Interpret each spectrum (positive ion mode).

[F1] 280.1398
strong (>30%): 216.1225 [C10H18NO4+ (loss of CH2O2 + H2O)] 244.1198 [C11H18NO5+ (loss of 2 H2O)] 262.1300 [C11H20NO6+ (loss of H2O)]
medium (5-30%): 103.0397 [C4H7O3+ (loss of C7H15NO4)] 118.0871 [C5H12NO2+ (loss of C6H10O5)] 130.0858 [C6H12NO2+ (loss of C5H10O5)] 150.0605 150.0928 [C9H12NO+ (loss of C2H10O6)] 198.1116 221.0208 263.1296 280.1420 [C11H22NO7+ precursor]
weak (<5%): 97.0312 112.0391 [C5H6NO2+ (loss of C6H16O5)] 114.0930 145.0478 146.0860 164.9189
Interpretation: Ion C11H22NO7+, likely [M+H]+ of C11H21NO7; structure open. Retention 21 s.
Ranked candidates for C11H21NO7 [M+H]+: N-(1-Deoxy-1-fructosyl)valine, CC(C)C(NCC1(O)OC(CO)C(O)C1O)C(=O)O 0.07; CC(C)C(NC(C=O)C(O)C(O)C(O)CO)C(=O)O 0.07; N-(1-deoxy-fructopyranos-1-yl)-valine betaine, CC(C)C(NCC1(O)OCC(O)C(O)C1O)C(=O)O 0.04; other 0.82

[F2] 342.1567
strong (>30%): 110.0716 [C5H8N3+] 342.1546 [C17H20N5O3+ precursor]
medium (5-30%): 128.0062 156.0825 169.0760 [C11H9N2+ (loss of C6H11N3O3)] 188.0724 [C11H10NO2+ (loss of C6H10N4O)] 296.1555 324.1483 [C17H18N5O2+ (loss of H2O)]
weak (<5%): 138.0724 147.1146 159.0921 [C10H11N2+ (loss of C7H9N3O3)] 184.8725 209.0780 224.0803 265.0612 270.1025 299.0255 324.1076
Interpretation: Ion formula C17H20N5O3+; adduct and structure open. Retention 76 s.

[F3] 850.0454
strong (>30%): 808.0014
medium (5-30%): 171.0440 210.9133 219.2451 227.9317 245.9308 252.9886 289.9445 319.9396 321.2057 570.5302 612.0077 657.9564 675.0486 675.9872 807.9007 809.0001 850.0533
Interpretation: No confident match or formula. Retention 60 s.

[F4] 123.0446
strong (>30%): 95.0486 [C6H7O+ (loss of CO)] 123.0440 [C7H7O2+ precursor]
medium (5-30%): 79.0001 105.0687 106.0322
Interpretation: Ion formula C7H7O2+; adduct and structure open. Possibly formed in the source. Retention 33 s.

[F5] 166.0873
strong (>30%): 120.0816 [C8H10N+ (loss of CH2O2)] 166.0879 [C9H12NO2+ precursor]
medium (5-30%): 119.0493 [C8H7O+ (loss of CH5NO)] 123.0448 [C7H7O2+ (loss of C2H5N)] 131.0504 [C9H7O+ (loss of H2O + NH3)] 147.0454
weak (<5%): 84.9611 91.0561 95.0483 103.0532 107.0504 121.0837
Interpretation: Ion C9H12NO2+, likely [M+H]+ of C9H11NO2; structure open. Retention 34 s.
Ranked candidates: Phenylalanine, NC(Cc1ccccc1)C(=O)O as [M+H]+ 0.15; Cinnamic acid, O=C(O)C=Cc1ccccc1 as [M+NH4]+ 0.06; other 0.79

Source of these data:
Organism: Homo sapiens
Mass spectrometer: maXis 4G
Preparation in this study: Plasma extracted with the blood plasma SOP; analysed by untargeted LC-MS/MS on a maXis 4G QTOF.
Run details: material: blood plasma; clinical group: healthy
Data set: Nobel twin study blood plasma
MassIVE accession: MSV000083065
